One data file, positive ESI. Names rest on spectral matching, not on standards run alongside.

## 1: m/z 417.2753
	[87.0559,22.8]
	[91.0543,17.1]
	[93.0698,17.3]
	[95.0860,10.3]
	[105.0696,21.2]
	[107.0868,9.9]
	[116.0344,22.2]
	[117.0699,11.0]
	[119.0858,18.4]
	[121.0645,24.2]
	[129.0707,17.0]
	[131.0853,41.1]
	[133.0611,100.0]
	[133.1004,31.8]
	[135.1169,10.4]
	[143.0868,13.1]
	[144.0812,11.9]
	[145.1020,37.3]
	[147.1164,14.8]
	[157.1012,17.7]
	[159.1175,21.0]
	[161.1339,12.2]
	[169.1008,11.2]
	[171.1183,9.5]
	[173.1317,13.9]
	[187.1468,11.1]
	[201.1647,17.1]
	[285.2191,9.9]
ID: Ion C24H37N2O4+, likely [M+H]+ of C24H36N2O4; structure open. RT 7.0 min.
Fragment ions: 285.2191 C15H29N2O3+ | 201.1647 C15H21+ | 169.1008 C13H13+ | 159.1175 C12H15+ | 157.1012 C12H13+ | 147.1164 C11H15+ | 145.1020 C11H13+ | 144.0812 C10H10N+ | 143.0868 C11H11+ | 135.1169 C10H15+ | 133.0611 C4H9N2O3+ | 131.0853 C10H11+ | 129.0707 C10H9+ | 121.0645 C8H9O+ | 119.0858 C9H11+ | 117.0699 C9H9+ | 116.0344 C4H6NO3+ | 105.0696 C8H9+ | 95.0860 C7H11+ | 93.0698 C7H9+ | 91.0543 C7H7+ | 87.0559 C3H7N2O+

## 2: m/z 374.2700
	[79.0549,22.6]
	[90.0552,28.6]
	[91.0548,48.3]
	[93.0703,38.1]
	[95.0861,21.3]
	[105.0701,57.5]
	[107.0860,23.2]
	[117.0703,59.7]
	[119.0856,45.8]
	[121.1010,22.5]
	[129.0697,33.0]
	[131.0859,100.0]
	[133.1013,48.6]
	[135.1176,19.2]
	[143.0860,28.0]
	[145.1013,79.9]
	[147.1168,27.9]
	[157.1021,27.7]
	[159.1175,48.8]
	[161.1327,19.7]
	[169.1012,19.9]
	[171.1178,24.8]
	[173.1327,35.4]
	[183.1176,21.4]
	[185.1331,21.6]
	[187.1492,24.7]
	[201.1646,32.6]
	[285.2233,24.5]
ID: FA 20:5 amide of alanine, C23H35NO3, [M+H]+ (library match). Double-bond position and branching are not determined. RT 7.6 min.
Fragment ions: 285.2233 C20H29O+ (loss of C3H7NO2) | 201.1646 C15H21+ | 187.1492 C14H19+ | 185.1331 C14H17+ | 183.1176 C14H15+ | 173.1327 C13H17+ | 171.1178 C13H15+ | 169.1012 C13H13+ | 161.1327 C12H17+ | 159.1175 C12H15+ | 157.1021 C12H13+ | 147.1168 C11H15+ | 145.1013 C11H13+ | 143.0860 C11H11+ | 135.1176 C10H15+ | 133.1013 C10H13+ | 131.0859 C10H11+ | 129.0697 C10H9+ | 121.1010 C9H13+ | 119.0856 C9H11+ | 117.0703 C9H9+ | 107.0860 C8H11+ | 105.0701 C8H9+ | 95.0861 C7H11+ | 93.0703 C7H9+ | 91.0548 C7H7+ | 90.0552 C3H8NO2+ | 79.0549 C6H7+

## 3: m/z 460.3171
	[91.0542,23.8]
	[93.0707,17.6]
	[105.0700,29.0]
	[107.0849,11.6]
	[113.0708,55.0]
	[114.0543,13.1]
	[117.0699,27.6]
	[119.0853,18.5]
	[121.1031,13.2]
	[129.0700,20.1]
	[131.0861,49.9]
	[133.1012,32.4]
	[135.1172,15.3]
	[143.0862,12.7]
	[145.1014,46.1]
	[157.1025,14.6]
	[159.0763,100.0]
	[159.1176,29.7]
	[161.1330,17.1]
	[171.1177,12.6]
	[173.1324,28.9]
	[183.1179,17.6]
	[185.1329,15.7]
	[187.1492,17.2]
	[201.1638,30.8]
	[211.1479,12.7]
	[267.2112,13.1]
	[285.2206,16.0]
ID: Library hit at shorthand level: FA 20:5 amide of citrulline | C26H41N3O4 | [M+H]+. RT 6.9 min.
Fragment ions: 285.2206 C18H27N3+• | 267.2112 C20H27+ | 211.1479 C16H19+ | 201.1638 C15H21+ | 187.1492 C14H19+ | 185.1329 C14H17+ | 183.1179 C14H15+ | 173.1324 C13H17+ | 171.1177 C13H15+ | 161.1330 C12H17+ | 159.1176 C12H15+ | 159.0763 C6H11N2O3+ | 157.1025 C12H13+ | 145.1014 C11H13+ | 143.0862 C11H11+ | 135.1172 C10H15+ | 133.1012 C10H13+ | 131.0861 C10H11+ | 129.0700 C10H9+ | 119.0853 C9H11+ | 117.0699 C9H9+ | 114.0543 C5H8NO2+ | 113.0708 C5H9N2O+ | 107.0849 C8H11+ | 105.0700 C8H9+ | 93.0707 C7H9+ | 91.0542 C7H7+

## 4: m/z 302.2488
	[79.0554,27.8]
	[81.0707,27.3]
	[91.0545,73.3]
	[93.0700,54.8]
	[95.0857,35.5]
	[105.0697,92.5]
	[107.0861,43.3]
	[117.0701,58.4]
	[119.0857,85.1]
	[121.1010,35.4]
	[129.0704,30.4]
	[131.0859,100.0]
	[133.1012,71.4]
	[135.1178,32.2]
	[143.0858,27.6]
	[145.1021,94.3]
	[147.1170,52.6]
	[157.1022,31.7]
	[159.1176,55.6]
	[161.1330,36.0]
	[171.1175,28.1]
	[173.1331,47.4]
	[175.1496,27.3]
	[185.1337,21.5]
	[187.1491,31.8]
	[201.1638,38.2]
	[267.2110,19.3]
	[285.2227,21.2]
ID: The ion is C20H32NO+. RT 7.7 min.
Fragment ions: 285.2227 C20H29O+ (loss of NH3) | 267.2110 C20H27+ (loss of H2O + NH3) | 201.1638 C15H21+ | 187.1491 C14H19+ | 185.1337 C14H17+ | 173.1331 C13H17+ | 171.1175 C13H15+ | 161.1330 C12H17+ | 159.1176 C12H15+ | 157.1022 C12H13+ | 147.1170 C11H15+ | 145.1021 C11H13+ | 143.0858 C11H11+ | 135.1178 C10H15+ | 133.1012 C10H13+ | 131.0859 C10H11+ | 129.0704 C10H9+ | 121.1010 C9H13+ | 119.0857 C9H11+ | 117.0701 C9H9+ | 107.0861 C8H11+ | 105.0697 C8H9+ | 95.0857 C7H11+ | 93.0700 C7H9+ | 91.0545 C7H7+ | 81.0707 C6H9+ | 79.0554 C6H7+

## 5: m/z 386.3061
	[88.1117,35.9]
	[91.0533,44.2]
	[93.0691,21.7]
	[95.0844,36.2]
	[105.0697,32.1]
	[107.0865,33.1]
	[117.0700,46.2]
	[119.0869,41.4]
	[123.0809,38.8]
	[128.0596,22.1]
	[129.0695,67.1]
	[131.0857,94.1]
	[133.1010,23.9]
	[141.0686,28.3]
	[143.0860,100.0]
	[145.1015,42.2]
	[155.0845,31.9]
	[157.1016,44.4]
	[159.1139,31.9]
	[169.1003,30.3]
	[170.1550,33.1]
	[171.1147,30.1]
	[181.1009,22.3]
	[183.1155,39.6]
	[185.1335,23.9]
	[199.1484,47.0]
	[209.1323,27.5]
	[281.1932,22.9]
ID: The ion is C25H40NO2+. RT 7.8 min.
Fragment ions: 209.1323 C16H17+ | 199.1484 C15H19+ | 185.1335 C14H17+ | 181.1009 C14H13+ | 170.1550 C10H20NO+ | 157.1016 C12H13+ | 145.1015 C11H13+ | 143.0860 C11H11+ | 133.1010 C10H13+ | 131.0857 C10H11+ | 129.0695 C10H9+ | 123.0809 C8H11O+ | 117.0700 C9H9+ | 107.0865 C8H11+ | 105.0697 C8H9+ | 93.0691 C7H9+ | 88.1117 C5H14N+

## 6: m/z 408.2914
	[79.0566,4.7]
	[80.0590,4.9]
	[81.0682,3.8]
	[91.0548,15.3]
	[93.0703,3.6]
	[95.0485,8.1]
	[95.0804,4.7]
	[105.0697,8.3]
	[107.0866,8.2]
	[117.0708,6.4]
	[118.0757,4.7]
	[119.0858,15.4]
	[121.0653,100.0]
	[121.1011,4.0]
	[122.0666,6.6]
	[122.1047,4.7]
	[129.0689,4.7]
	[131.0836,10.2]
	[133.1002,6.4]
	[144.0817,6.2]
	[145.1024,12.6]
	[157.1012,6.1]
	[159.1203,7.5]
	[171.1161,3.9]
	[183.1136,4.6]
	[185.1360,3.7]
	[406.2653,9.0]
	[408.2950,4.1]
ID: The ion is C27H38NO2+. RT 7.8 min.
Fragment ions: 408.2950 precursor | 157.1012 C12H13+ | 145.1024 C11H13+ | 144.0817 C10H10N+ | 121.0653 C8H9O+ | 119.0858 C9H11+ | 117.0708 C9H9+ | 107.0866 C8H11+ | 105.0697 C8H9+ | 95.0485 C6H7O+ | 91.0548 C7H7+

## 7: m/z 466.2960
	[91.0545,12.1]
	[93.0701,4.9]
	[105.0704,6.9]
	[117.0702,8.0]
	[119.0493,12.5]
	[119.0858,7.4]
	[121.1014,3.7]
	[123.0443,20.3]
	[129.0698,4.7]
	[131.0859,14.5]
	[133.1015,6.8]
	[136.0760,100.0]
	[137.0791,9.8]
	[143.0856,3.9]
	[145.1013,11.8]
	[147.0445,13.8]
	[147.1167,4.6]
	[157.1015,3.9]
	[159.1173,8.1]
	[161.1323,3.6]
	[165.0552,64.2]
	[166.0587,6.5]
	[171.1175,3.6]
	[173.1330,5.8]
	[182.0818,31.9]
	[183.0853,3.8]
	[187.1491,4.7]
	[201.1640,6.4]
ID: [M+H]+ of FA 20:5 amide of tyrosine, C29H39NO4; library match, given at the level the spectrum supports. The chain is known only by its carbons and double bonds. RT 7.5 min.
Fragment ions: 201.1640 C15H21+ | 187.1491 C14H19+ | 182.0818 C9H12NO3+ | 173.1330 C13H17+ | 171.1175 C13H15+ | 165.0552 C9H9O3+ | 161.1323 C12H17+ | 159.1173 C12H15+ | 157.1015 C12H13+ | 147.1167 C11H15+ | 147.0445 C9H7O2+ | 145.1013 C11H13+ | 143.0856 C11H11+ | 136.0760 C8H10NO+ | 133.1015 C10H13+ | 131.0859 C10H11+ | 129.0698 C10H9+ | 123.0443 C7H7O2+ | 121.1014 C9H13+ | 119.0858 C9H11+ | 119.0493 C8H7O+ | 117.0702 C9H9+ | 105.0704 C8H9+ | 93.0701 C7H9+ | 91.0545 C7H7+

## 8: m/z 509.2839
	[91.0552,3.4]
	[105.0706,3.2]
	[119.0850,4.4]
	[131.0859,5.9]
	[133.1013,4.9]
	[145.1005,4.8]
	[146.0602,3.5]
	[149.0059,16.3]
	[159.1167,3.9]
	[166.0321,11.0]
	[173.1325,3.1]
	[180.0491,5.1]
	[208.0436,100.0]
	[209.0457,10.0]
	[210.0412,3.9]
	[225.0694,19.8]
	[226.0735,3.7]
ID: Unknown. RT 7.8 min.

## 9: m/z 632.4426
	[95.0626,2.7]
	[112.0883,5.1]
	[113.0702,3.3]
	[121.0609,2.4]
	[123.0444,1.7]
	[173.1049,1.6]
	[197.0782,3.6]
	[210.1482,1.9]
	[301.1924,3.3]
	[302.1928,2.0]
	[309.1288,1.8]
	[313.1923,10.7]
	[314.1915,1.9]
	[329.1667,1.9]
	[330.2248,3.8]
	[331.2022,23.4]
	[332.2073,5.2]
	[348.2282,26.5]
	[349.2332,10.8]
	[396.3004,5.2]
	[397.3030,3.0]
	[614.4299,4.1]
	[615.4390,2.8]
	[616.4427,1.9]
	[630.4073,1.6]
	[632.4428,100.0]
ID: C32H55FN9O3+ fits the precursor and fragments; [M+H]+ of C32H54FN9O3. Structure not assigned. RT 6.9 min.
Fragment ions: 632.4428 precursor | 615.4390 C32H54FN9O2+• | 614.4299 C32H53FN9O2+ (loss of H2O) | 197.0782 C6H9N6O2+ | 123.0444 C7H7O2+ | 121.0609 C3H9N2O3+ | 95.0626 C2H8FN2O+

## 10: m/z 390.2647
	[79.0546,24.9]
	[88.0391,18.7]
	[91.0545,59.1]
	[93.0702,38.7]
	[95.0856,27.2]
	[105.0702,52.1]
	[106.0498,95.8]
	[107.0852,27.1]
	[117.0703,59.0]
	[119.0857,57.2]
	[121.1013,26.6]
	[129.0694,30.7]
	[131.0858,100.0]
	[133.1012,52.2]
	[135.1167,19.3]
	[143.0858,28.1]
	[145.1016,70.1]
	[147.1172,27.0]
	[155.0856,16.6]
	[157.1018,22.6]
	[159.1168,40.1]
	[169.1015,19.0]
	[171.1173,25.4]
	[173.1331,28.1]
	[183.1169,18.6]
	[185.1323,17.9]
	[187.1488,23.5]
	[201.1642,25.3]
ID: Ion C23H36NO4+, likely [M+H]+ of C23H35NO4; structure open. Class: Carboxylic acids and derivatives. RT 7.2 min.
Fragment ions: 201.1642 C15H21+ | 187.1488 C14H19+ | 185.1323 C14H17+ | 183.1169 C14H15+ | 173.1331 C13H17+ | 171.1173 C13H15+ | 169.1015 C13H13+ | 159.1168 C12H15+ | 157.1018 C12H13+ | 155.0856 C12H11+ | 147.1172 C11H15+ | 145.1016 C11H13+ | 143.0858 C11H11+ | 135.1167 C10H15+ | 133.1012 C10H13+ | 131.0858 C10H11+ | 129.0694 C10H9+ | 121.1013 C9H13+ | 119.0857 C9H11+ | 117.0703 C9H9+ | 107.0852 C8H11+ | 106.0498 C3H8NO3+ | 105.0702 C8H9+ | 95.0856 C7H11+ | 93.0702 C7H9+ | 91.0545 C7H7+ | 88.0391 C3H6NO2+ | 79.0546 C6H7+

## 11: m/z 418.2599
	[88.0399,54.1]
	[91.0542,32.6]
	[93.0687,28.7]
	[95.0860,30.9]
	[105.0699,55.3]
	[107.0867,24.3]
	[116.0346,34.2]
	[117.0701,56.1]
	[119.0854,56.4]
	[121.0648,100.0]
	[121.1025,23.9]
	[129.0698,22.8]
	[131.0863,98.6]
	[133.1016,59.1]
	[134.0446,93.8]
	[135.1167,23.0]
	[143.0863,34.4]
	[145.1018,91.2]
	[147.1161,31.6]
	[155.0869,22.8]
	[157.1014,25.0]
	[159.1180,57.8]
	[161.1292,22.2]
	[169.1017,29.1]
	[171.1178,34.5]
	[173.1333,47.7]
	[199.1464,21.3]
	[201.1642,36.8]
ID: [M+H]+ of FA 20:5 amide of aspartic acid, C24H35NO5; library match, given at the level the spectrum supports. RT 7.2 min.
Fragment ions: 201.1642 C15H21+ | 173.1333 C13H17+ | 171.1178 C13H15+ | 169.1017 C13H13+ | 159.1180 C12H15+ | 157.1014 C12H13+ | 145.1018 C11H13+ | 143.0863 C11H11+ | 135.1167 C10H15+ | 134.0446 C4H8NO4+ | 133.1016 C10H13+ | 131.0863 C10H11+ | 129.0698 C10H9+ | 121.0648 C8H9O+ | 119.0854 C9H11+ | 117.0701 C9H9+ | 116.0346 C4H6NO3+ | 107.0867 C8H11+ | 105.0699 C8H9+ | 95.0860 C7H11+ | 91.0542 C7H7+ | 88.0399 C3H6NO2+

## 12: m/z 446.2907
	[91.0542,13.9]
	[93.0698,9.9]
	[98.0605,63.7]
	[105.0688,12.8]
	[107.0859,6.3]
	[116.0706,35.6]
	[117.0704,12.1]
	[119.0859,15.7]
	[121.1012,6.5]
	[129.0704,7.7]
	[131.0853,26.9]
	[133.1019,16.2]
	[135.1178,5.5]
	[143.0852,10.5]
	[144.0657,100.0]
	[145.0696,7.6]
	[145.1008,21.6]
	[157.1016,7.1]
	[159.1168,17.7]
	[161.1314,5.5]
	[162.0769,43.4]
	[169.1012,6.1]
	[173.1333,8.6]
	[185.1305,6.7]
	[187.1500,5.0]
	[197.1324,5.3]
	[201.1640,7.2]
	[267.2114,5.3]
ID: FA 20:5 amide of aminoadipate, C26H39NO5, [M+H]+ (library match). Double-bond position and branching are not determined. RT 7.2 min.
Fragment ions: 267.2114 C20H27+ | 201.1640 C15H21+ | 197.1324 C15H17+ | 173.1333 C13H17+ | 169.1012 C13H13+ | 162.0769 C6H12NO4+ | 159.1168 C12H15+ | 157.1016 C12H13+ | 145.1008 C11H13+ | 144.0657 C6H10NO3+ | 143.0852 C11H11+ | 135.1178 C10H15+ | 133.1019 C10H13+ | 131.0853 C10H11+ | 129.0704 C10H9+ | 121.1012 C9H13+ | 119.0859 C9H11+ | 117.0704 C9H9+ | 116.0706 C5H10NO2+ | 107.0859 C8H11+ | 98.0605 C5H8NO+ | 93.0698 C7H9+ | 91.0542 C7H7+

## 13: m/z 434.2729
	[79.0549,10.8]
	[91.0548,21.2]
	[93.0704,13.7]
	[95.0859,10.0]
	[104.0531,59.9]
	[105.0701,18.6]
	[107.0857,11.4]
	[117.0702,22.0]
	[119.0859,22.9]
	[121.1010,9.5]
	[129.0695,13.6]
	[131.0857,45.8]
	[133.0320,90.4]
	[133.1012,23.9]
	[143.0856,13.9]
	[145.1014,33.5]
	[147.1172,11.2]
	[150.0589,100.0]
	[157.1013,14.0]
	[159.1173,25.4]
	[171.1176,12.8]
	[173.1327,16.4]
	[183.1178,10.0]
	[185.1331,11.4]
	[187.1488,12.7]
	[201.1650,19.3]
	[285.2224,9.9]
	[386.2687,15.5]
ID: [M+H]+ of FA 20:5 amide of methionine, C25H39NO3S; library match, given at the level the spectrum supports. Double-bond position and branching are not determined. RT 7.9 min.
Fragment ions: 386.2687 C24H36NO3+ (loss of CH4S) | 285.2224 C20H29O+ | 201.1650 C15H21+ | 187.1488 C14H19+ | 185.1331 C14H17+ | 183.1178 C14H15+ | 173.1327 C13H17+ | 171.1176 C13H15+ | 159.1173 C12H15+ | 157.1013 C12H13+ | 150.0589 C5H12NO2S+ | 147.1172 C11H15+ | 145.1014 C11H13+ | 143.0856 C11H11+ | 133.1012 C10H13+ | 133.0320 C5H9O2S+ | 131.0857 C10H11+ | 129.0695 C10H9+ | 121.1010 C9H13+ | 119.0859 C9H11+ | 117.0702 C9H9+ | 107.0857 C8H11+ | 105.0701 C8H9+ | 104.0531 C4H10NS+ | 95.0859 C7H11+ | 93.0704 C7H9+ | 91.0548 C7H7+ | 79.0549 C6H7+

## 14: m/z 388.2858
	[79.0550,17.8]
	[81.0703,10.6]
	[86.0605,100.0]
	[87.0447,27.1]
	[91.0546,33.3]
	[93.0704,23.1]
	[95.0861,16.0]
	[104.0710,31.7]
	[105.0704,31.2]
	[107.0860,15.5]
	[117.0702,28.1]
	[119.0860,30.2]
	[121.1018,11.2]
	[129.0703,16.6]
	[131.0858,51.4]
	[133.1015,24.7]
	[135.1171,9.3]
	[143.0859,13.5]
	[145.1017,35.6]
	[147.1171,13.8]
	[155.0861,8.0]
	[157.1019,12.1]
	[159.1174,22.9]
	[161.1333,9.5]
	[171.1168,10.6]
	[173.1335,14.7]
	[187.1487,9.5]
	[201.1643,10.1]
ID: The ion is C24H38NO3+. RT 7.5 min.
Fragment ions: 201.1643 C15H21+ | 187.1487 C14H19+ | 173.1335 C13H17+ | 171.1168 C13H15+ | 161.1333 C12H17+ | 159.1174 C12H15+ | 157.1019 C12H13+ | 155.0861 C12H11+ | 147.1171 C11H15+ | 145.1017 C11H13+ | 143.0859 C11H11+ | 135.1171 C10H15+ | 133.1015 C10H13+ | 131.0858 C10H11+ | 129.0703 C10H9+ | 121.1018 C9H13+ | 119.0860 C9H11+ | 117.0702 C9H9+ | 107.0860 C8H11+ | 105.0704 C8H9+ | 104.0710 C4H10NO2+ | 95.0861 C7H11+ | 93.0704 C7H9+ | 91.0546 C7H7+ | 87.0447 C4H7O2+ | 86.0605 C4H8NO+ | 81.0703 C6H9+ | 79.0550 C6H7+

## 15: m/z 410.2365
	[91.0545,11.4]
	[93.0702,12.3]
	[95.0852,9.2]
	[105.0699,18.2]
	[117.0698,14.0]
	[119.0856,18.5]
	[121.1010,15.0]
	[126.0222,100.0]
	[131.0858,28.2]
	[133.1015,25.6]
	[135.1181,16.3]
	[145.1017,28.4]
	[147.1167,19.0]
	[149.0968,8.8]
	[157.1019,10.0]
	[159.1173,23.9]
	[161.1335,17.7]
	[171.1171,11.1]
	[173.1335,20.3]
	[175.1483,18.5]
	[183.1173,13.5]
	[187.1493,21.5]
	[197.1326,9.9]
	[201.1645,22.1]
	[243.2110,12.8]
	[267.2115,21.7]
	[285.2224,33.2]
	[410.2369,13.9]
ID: FA 20:5 amide of taurine, C22H35NO4S, [M+H]+ (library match). RT 7.1 min.
Fragment ions: 410.2369 precursor | 285.2224 C20H29O+ | 267.2115 C20H27+ | 243.2110 C18H27+ | 201.1645 C15H21+ | 197.1326 C15H17+ | 187.1493 C14H19+ | 183.1173 C14H15+ | 175.1483 C13H19+ | 173.1335 C13H17+ | 171.1171 C13H15+ | 161.1335 C12H17+ | 159.1173 C12H15+ | 157.1019 C12H13+ | 149.0968 C10H13O+ | 147.1167 C11H15+ | 145.1017 C11H13+ | 135.1181 C10H15+ | 133.1015 C10H13+ | 131.0858 C10H11+ | 126.0222 C2H8NO3S+ | 121.1010 C9H13+ | 119.0856 C9H11+ | 117.0698 C9H9+ | 105.0699 C8H9+ | 95.0852 C7H11+ | 93.0702 C7H9+ | 91.0545 C7H7+

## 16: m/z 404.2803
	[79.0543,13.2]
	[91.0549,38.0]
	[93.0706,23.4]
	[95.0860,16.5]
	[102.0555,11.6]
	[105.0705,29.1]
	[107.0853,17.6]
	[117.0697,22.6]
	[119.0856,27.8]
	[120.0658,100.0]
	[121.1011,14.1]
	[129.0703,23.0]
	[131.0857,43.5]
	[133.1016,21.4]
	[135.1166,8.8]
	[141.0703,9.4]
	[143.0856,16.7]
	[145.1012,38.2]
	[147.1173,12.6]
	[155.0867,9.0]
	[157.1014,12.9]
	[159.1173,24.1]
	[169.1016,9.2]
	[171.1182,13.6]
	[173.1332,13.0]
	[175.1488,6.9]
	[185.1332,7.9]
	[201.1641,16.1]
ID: C24H37NO4, seen as [M+H]+: FA 20:5 amide of threonine. RT 7.2 min.
Fragment ions: 201.1641 C15H21+ | 185.1332 C14H17+ | 175.1488 C13H19+ | 173.1332 C13H17+ | 169.1016 C13H13+ | 159.1173 C12H15+ | 157.1014 C12H13+ | 155.0867 C12H11+ | 147.1173 C11H15+ | 145.1012 C11H13+ | 143.0856 C11H11+ | 141.0703 C11H9+ | 135.1166 C10H15+ | 133.1016 C10H13+ | 131.0857 C10H11+ | 129.0703 C10H9+ | 121.1011 C9H13+ | 120.0658 C4H10NO3+ | 119.0856 C9H11+ | 117.0697 C9H9+ | 107.0853 C8H11+ | 105.0705 C8H9+ | 102.0555 C4H8NO2+ | 95.0860 C7H11+ | 93.0706 C7H9+ | 91.0549 C7H7+ | 79.0543 C6H7+

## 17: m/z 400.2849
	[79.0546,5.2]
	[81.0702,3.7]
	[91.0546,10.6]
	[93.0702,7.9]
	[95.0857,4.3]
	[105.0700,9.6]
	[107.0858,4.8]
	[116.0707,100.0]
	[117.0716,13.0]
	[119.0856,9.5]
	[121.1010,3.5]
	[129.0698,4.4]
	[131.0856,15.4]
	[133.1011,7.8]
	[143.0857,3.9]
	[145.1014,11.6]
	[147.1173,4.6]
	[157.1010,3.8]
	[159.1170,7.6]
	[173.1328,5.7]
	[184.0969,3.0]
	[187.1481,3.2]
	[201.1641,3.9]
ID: The ion is C25H38NO3+. RT 7.9 min.
Fragment ions: 173.1328 C13H17+ | 159.1170 C12H15+ | 147.1173 C11H15+ | 145.1014 C11H13+ | 133.1011 C10H13+ | 131.0856 C10H11+ | 129.0698 C10H9+ | 119.0856 C9H11+ | 116.0707 C5H10NO2+ | 107.0858 C8H11+ | 105.0700 C8H9+ | 95.0857 C7H11+ | 93.0702 C7H9+ | 91.0546 C7H7+ | 79.0546 C6H7+

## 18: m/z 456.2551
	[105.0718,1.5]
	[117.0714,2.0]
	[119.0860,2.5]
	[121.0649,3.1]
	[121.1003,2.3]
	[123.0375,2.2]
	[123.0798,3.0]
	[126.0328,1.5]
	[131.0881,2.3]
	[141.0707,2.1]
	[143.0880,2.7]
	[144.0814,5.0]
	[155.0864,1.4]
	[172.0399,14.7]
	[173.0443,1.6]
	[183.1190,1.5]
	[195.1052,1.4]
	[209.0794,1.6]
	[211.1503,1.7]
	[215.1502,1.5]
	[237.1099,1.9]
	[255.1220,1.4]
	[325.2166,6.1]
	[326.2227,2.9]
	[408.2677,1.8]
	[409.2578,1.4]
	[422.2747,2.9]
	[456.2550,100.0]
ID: Ion C25H39NNaO3S+, likely [M+Na]+ of C25H39NO3S; structure open. This ion alone may not settle the call. RT 8.0 min.
Fragment ions: 456.2550 precursor | 255.1220 C17H19S+ | 211.1503 C11H24NaS+ | 195.1052 C8H19O3S+ | 183.1190 C9H20NaS+ | 144.0814 C10H10N+ | 123.0798 C8H11O+ | 121.0649 C8H9O+ | 119.0860 C9H11+

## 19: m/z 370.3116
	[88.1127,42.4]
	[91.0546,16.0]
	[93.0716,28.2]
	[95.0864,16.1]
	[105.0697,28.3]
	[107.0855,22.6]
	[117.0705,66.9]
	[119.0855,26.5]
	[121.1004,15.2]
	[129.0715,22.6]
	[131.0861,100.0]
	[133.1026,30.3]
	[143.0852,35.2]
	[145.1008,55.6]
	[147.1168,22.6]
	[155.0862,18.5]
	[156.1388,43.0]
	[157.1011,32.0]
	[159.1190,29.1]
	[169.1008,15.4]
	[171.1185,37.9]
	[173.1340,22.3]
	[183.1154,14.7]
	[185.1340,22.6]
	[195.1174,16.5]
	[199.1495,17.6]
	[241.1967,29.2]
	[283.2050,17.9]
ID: The ion is C25H40NO+. RT 7.8 min.
Fragment ions: 283.2050 C20H27O+ (loss of C5H13N) | 241.1967 C18H25+ | 199.1495 C15H19+ | 195.1174 C15H15+ | 169.1008 C13H13+ | 157.1011 C12H13+ | 156.1388 C9H18NO+ | 155.0862 C12H11+ | 147.1168 C11H15+ | 145.1008 C11H13+ | 143.0852 C11H11+ | 131.0861 C10H11+ | 119.0855 C9H11+ | 117.0705 C9H9+ | 107.0855 C8H11+ | 105.0697 C8H9+ | 95.0864 C7H11+ | 91.0546 C7H7+ | 88.1127 C5H14N+

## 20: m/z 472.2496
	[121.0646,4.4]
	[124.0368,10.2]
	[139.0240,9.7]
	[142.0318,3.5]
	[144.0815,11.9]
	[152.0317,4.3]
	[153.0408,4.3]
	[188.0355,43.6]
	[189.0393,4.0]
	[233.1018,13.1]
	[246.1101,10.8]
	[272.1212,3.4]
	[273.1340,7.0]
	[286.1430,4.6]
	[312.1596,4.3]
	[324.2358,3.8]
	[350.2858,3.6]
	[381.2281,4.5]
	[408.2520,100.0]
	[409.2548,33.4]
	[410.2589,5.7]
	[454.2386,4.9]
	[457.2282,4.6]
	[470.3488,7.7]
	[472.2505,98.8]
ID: Ion C25H39NNaO4S+, likely [M+Na]+ of C25H39NO4S; structure open. This ion alone may not settle the call. RT 7.0 min.
Fragment ions: 472.2505 precursor | 454.2386 C25H37NNaO3S+ (loss of H2O) | 408.2520 C24H35NNaO3+ (loss of CH4OS) | 286.1430 C15H21NNaO3+ | 246.1101 C12H17NNaO3+ | 233.1018 C11H16NNaO3+• | 152.0317 C5H7NNaO3+ | 144.0815 C10H10N+ | 124.0368 C4H7NNaO2+ | 121.0646 C8H9O+

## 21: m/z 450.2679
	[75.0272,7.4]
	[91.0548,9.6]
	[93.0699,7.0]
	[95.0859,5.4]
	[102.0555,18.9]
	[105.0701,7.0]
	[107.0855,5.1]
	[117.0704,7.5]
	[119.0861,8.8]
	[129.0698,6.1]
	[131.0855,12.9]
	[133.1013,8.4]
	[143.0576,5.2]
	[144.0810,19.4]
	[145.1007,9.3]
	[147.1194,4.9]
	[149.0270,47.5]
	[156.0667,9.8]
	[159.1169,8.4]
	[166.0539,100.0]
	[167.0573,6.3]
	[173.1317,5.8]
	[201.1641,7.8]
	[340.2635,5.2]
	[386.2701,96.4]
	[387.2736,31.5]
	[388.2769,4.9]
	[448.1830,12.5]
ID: Ion C25H40NO4S+, likely [M+H]+ of C25H39NO4S; structure open. RT 7.0 min.
Fragment ions: 386.2701 C24H36NO3+ (loss of CH4OS) | 340.2635 C23H34NO+ | 201.1641 C15H21+ | 166.0539 C5H12NO3S+ | 159.1169 C12H15+ | 156.0667 C7H10NO3+ | 149.0270 C5H9O3S+ | 145.1007 C11H13+ | 144.0810 C10H10N+ | 133.1013 C10H13+ | 131.0855 C10H11+ | 129.0698 C10H9+ | 119.0861 C9H11+ | 117.0704 C9H9+ | 107.0855 C8H11+ | 105.0701 C8H9+ | 102.0555 C4H8NO2+ | 95.0859 C7H11+ | 93.0699 C7H9+ | 91.0548 C7H7+ | 75.0272 C3H7S+

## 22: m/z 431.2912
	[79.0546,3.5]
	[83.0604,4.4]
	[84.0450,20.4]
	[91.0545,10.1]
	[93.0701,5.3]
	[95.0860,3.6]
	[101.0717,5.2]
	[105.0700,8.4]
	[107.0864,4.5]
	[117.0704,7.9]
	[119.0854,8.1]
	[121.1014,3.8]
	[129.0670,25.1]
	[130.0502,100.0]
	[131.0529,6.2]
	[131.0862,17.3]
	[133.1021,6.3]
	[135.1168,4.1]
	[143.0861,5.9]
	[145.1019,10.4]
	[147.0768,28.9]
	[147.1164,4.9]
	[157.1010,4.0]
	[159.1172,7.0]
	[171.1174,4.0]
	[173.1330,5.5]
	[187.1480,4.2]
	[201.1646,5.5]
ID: Ion C25H39N2O4+, likely [M+H]+ of C25H38N2O4; structure open. RT 6.9 min.
Fragment ions: 201.1646 C15H21+ | 187.1480 C14H19+ | 173.1330 C13H17+ | 159.1172 C12H15+ | 157.1010 C12H13+ | 147.1164 C11H15+ | 147.0768 C5H11N2O3+ | 145.1019 C11H13+ | 143.0861 C11H11+ | 135.1168 C10H15+ | 133.1021 C10H13+ | 131.0862 C10H11+ | 130.0502 C5H8NO3+ | 129.0670 C5H9N2O2+ | 119.0854 C9H11+ | 117.0704 C9H9+ | 107.0864 C8H11+ | 105.0700 C8H9+ | 101.0717 C4H9N2O+ | 93.0701 C7H9+ | 91.0545 C7H7+ | 84.0450 C4H6NO+ | 83.0604 C4H7N2+

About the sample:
Acquired on: maXis
Study design: Crude synthetic mixtures of N-acyl amides, made with fatty acids of different chain lengths and unsaturation, were analysed by LC-MS/MS. The spectra serve as reference standards for reverse metabolomics searches of public datasets. There is no biological comparison.
Material: synthetic N-acyl amide mixture from C20:5 fatty acid
Run type: standard
Method: LC-MS/MS positive mode, maXis Q-ToF
Project: Synthetic mixtures of acyl amides
Tags: acyl amides, lipid
